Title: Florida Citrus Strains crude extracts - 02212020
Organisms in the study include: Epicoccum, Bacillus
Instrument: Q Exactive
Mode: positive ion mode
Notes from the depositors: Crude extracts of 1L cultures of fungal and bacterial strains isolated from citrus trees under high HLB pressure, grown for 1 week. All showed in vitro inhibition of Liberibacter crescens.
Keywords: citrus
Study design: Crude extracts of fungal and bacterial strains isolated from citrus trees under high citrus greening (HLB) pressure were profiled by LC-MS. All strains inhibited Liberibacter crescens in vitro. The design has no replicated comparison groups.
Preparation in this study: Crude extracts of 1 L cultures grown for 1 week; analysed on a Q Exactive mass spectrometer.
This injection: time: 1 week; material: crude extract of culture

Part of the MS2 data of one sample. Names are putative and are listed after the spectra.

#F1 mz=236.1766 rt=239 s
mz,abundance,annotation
177.1391,100,C11H17N2+
236.1764,45,C13H22N3O+ precursor
191.1185,14,C11H15N2O+
123.0559,9,C6H7N2O+
194.1658,6,C11H20N3+
#F2 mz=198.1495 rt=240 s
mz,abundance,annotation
180.1389,100,C11H18NO+
198.1496,92,C11H20NO2+ precursor
180.1028,19,
124.0399,8,
152.1439,5,C10H18N+
170.1374,4,
86.0973,4,C5H12N+
#F3 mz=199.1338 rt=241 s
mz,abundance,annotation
163.1121,100,C11H15O+
181.1227,89,C11H17O2+
121.1017,88,C9H13+
135.1172,44,C10H15+
105.0705,40,C8H9+
99.0447,35,C5H7O2+
145.1015,35,C11H13+
93.0706,24,C7H9+
123.0809,23,C8H11O+
119.0861,20,C9H11+
95.0862,20,C7H11+
107.0862,18,C8H11+
139.1121,14,C9H15O+
81.0707,10,C6H9+
153.1277,10,C10H17O+
109.1018,9,C8H13+
79.0550,5,C6H7+
#F4 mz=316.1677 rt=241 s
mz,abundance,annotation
298.1559,100,C17H20N3O2+
316.1669,44,C17H22N3O3+ precursor
175.0872,43,C10H11N2O+
270.1608,36,C16H20N3O+
171.1134,31,C8H15N2O2+
157.0766,30,C10H9N2+
243.1499,25,C15H19N2O+
158.0606,20,C10H8NO+
130.0657,19,C9H8N+
86.0973,16,C5H12N+
155.1184,15,C8H15N2O+
146.0605,14,C9H8NO+
183.1136,14,C9H15N2O2+
281.1392,10,
288.1716,10,C16H22N3O2+
263.1650,9,
185.0710,8,C11H9N2O+
134.0606,8,C8H8NO+
281.1754,7,
299.1497,6,
216.1027,5,
245.1544,5,
221.1182,5,
203.1074,5,
175.1096,4,
#F5 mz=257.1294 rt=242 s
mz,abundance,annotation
229.1343,100,C14H17N2O+
257.1294,61,C15H17N2O2+ precursor
201.1393,35,C13H17N2+
91.0551,17,C7H7+
138.0793,13,C7H10N2O+•
82.0660,12,C5H8N+
163.0733,8,
166.0743,7,
120.0451,6,C7H6NO+
123.0811,6,C8H11O+
172.1127,5,C12H14N+
137.0714,4,C7H9N2O+
212.1077,4,C14H14NO+
#F6 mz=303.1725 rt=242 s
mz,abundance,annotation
303.1724,100,C17H23N2O3+ precursor
285.1606,78,C17H21N2O2+
267.1500,64,C17H19N2O+
225.1393,47,C15H17N2+
163.0733,13,
165.0896,13,
105.0706,13,C8H9+
239.1549,11,C16H19N2+
195.0998,9,
213.1393,8,C14H17N2+
176.0950,8,C10H12N2O+•
209.1075,6,C14H13N2+
147.0920,6,C9H11N2+
148.0999,5,
255.1498,5,C16H19N2O+
133.0764,4,C8H9N2+
164.0777,4,
237.1392,4,C16H17N2+
275.1404,4,C15H19N2O3+
249.1391,4,C17H17N2+
194.1058,4,
210.1161,3,
91.0550,3,C7H7+
262.1282,3,
122.0843,3,
#F7 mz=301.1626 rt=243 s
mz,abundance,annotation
163.0732,100,C6H7N6+
131.0691,16,
130.0657,16,
177.0889,10,
225.1102,9,C8H13N6O2+
195.0996,9,C7H11N6O+
165.0888,6,C6H9N6+
239.1257,5,C9H15N6O2+
#F8 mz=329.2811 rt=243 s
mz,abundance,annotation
298.2386,100,C17H32NO3+
329.2809,66,C18H37N2O3+ precursor
312.2543,19,C18H34NO3+
#F9 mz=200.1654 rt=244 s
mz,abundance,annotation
147.1173,100,C11H15+
142.0868,65,
165.1280,49,C11H17O+
123.1175,43,C9H15+
183.1387,36,C11H19O2+
81.0708,27,C6H9+
121.1018,22,C9H13+
137.1330,22,C10H17+
107.0863,20,C8H11+
95.0863,18,C7H11+
105.0706,17,C8H9+
127.0760,16,C7H11O2+
83.0864,12,C6H11+
200.1658,11,C11H22NO2+ precursor
119.0862,9,C9H11+
93.0707,8,C7H9+
113.0604,5,C6H9O2+
85.0656,5,C5H9O+
109.0655,5,C7H9O+
97.1019,4,C7H13+
#F10 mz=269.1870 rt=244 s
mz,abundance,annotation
269.1870,100,C14H25N2O3+ precursor
233.1657,37,C14H21N2O+
251.1764,26,C14H23N2O2+
191.1551,23,C12H19N2+
205.1708,12,C13H21N2+
228.1795,8,
221.1658,4,C13H21N2O+
86.0973,4,C5H12N+
207.1500,3,C12H19N2O+
213.1242,3,C10H17N2O3+
123.0811,3,C8H11O+
135.0920,3,C8H11N2+
163.0735,2,
203.1553,2,C13H19N2+
179.1549,2,C11H19N2+
87.1006,2,
177.0891,2,
84.0817,2,C5H10N+
227.1761,2,C12H23N2O2+
97.0657,2,C6H9O+
#F11 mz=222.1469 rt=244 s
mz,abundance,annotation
120.0814,100,C8H10N+
222.1466,31,C11H21NNaO2+ precursor
162.0919,23,
180.1025,21,
121.0654,4,C8H9O+
#F12 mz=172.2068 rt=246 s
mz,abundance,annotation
85.1021,100,C6H13+
172.2067,58,C11H26N+ precursor
144.0815,6,
#F13 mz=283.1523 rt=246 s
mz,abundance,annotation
177.0890,100,C7H9N6+
248.0715,13,
220.0765,12,
207.0997,12,C8H11N6O+
222.0922,11,
134.0606,10,C8H8NO+
105.0343,6,C7H5O+
265.0982,5,
204.0815,4,
#F14 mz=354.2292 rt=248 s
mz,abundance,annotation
264.1603,100,C15H22NO3+
215.1439,62,
282.1710,59,C15H24NO4+
318.2074,48,C19H28NO3+
161.0967,40,C11H13O+
210.1132,20,C11H16NO3+
336.2181,13,C19H30NO4+
354.2290,10,C19H32NO5+ precursor
257.1544,5,C17H21O2+
#F15 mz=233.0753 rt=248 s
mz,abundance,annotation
88.0224,100,C3H6NS+
116.0171,47,C4H6NOS+
233.0750,45,C12H13N2OS+ precursor
205.0801,45,C11H13N2S+
130.0657,24,C9H8N+
145.0765,6,C9H9N2+
215.0644,5,C12H11N2S+
118.0657,4,C8H8N+
#F16 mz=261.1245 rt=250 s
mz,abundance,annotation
136.0762,100,C8H10NO+
261.1237,97,C14H17N2O3+ precursor
120.0814,65,C8H10N+
86.0609,61,C4H8NO+
107.0499,25,C7H7O+
98.0608,20,C5H8NO+
155.0820,17,C7H11N2O2+
148.0762,16,C9H10NO+
86.0973,13,C5H12N+
233.1294,13,C13H17N2O2+
216.1389,6,
154.0742,6,
190.1679,6,
147.0446,5,C9H7O2+
233.1651,5,
225.2050,5,
91.0550,4,C7H7+
188.1440,4,
#F17 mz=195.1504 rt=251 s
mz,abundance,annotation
195.1501,100,C11H19N2O+ precursor
153.1028,33,C8H13N2O+
177.1396,16,C11H17N2+
135.1174,12,C10H15+
165.1393,11,C10H17N2+
159.1174,4,
180.1263,4,C10H16N2O+•
135.0920,4,C8H11N2+
137.0968,4,C9H13O+
133.1018,4,C10H13+
95.0863,3,C7H11+
93.0707,3,C7H9+
107.0863,3,C8H11+
177.1276,3,
165.0891,3,
139.1235,2,C8H15N2+
81.0708,2,C6H9+
119.0863,2,C9H11+
121.1018,2,C9H13+
167.1183,2,C9H15N2O+
149.1330,2,
123.0920,2,C7H11N2+
#F18 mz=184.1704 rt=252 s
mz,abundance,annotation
149.1331,100,C11H17+
83.0864,70,C6H11+
184.1703,70,C11H22NO+ precursor
167.1437,59,C11H19O+
114.0921,35,C6H12NO+
111.0812,32,C7H11O+
81.0708,28,C6H9+
107.0863,25,C8H11+
128.1076,25,C7H14NO+
97.0656,24,C6H9O+
100.0765,23,C5H10NO+
93.0707,22,C7H9+
95.0864,21,C7H11+
121.1019,19,C9H13+
109.1020,19,C8H13+
161.0999,15,
95.0167,14,
86.0609,13,C4H8NO+
125.1331,11,C9H17+
125.0968,9,C8H13O+
97.1020,9,C7H13+
156.0815,7,
123.1175,7,C9H15+
93.0375,6,
85.0657,6,C5H9O+
142.1594,5,C9H20N+
86.0974,5,C5H12N+
79.0219,4,
85.1021,4,C6H13+

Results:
F1 (236.1766): Ion formula C13H22N3O+; adduct and structure open.
F2 (198.1495): Likely formula C11H19NO2 ([M+H]+, ion C11H20NO2+). Confidence 0.73.
F3 (199.1338): Likely formula C11H18O3 ([M+H]+, ion C11H19O3+).
F4 (316.1677): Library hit: C1(CC(C)C)NC(=O)C2CC3(O)c4ccccc4NC3N2C1=O; C17H21N3O3; [M+H]+. No standard was run, so an isomer is possible. (Organoheterocyclic compounds > Indoles and derivatives)
F5 (257.1294): Ion formula C15H17N2O2+; adduct and structure open. Class: Carboxylic acids and derivatives.
F6 (303.1725): Likely formula C17H22N2O3 ([M+H]+, ion C17H23N2O3+). Confidence 0.95.
F7 (301.1626): Likely formula C11H20N6O4 ([M+H]+, ion C11H21N6O4+). Confidence 0.93.
Candidates, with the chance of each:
  COCNc1nc(N(CO)COC)nc(N(CO)COC)n1 as [M+H-H2O]+, p=18%
  COCNc1nc(NC(C)=O)nc(N(COC)COC)n1 as [M+H]+, p=7%
  COCN(CO)c1nc(NCO)nc(N(COC)COC)n1 as [M+H-H2O]+, p=6%
  COCNc1nc(N(C)COC)nc(N(C=O)COC)n1 as [M+H]+, p=4%
  not listed, p=65%
F8 (329.2811): Likely formula C18H36N2O3 ([M+H]+, ion C18H37N2O3+). Class: Fatty Acyls.
Candidates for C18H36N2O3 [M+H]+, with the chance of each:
  NCCCCNC(=O)CCCCCCCCCCCCC(=O)O (in silico), p=10%
  CNCCCNC(=O)CCCCCCCCCCCCC(=O)O (in silico), p=3%
  not listed, p=87%
F9 (200.1654): Ion formula C11H22NO2+; adduct and structure open. Confidence 1.00.
F10 (269.1870): Likely formula C14H24N2O3 ([M+H]+, ion C14H25N2O3+). Confidence 0.86.
F11 (222.1469): Ion formula C11H21NNaO2+; adduct and structure open. This ion alone may not settle the call. Confidence 0.98.
F12 (172.2068): Ion formula C11H26N+; adduct and structure open. Class: Organonitrogen compounds. Confidence 1.00.
F13 (283.1523): Ion formula C11H19N6O3+; adduct and structure open. This ion alone may not settle the call.
F14 (354.2292): Tentative composition C19H32NO5+.
F15 (233.0753): Ion formula C12H13N2OS+; adduct and structure open. Confidence 1.00.
F16 (261.1245): Ion formula C14H17N2O3+; adduct and structure open. Class: Carboxylic acids and derivatives. Confidence 1.00.
F17 (195.1504): Ion formula C11H19N2O+; adduct and structure open. Confidence 0.99.
F18 (184.1704): Ion formula C11H22NO+; adduct and structure open. Confidence 1.00.
Candidates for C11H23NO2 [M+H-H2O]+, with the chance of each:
  3-hydroxyundecanamide, CCCCCCCCC(O)CC(N)=O, p=5%
  not listed, p=95%
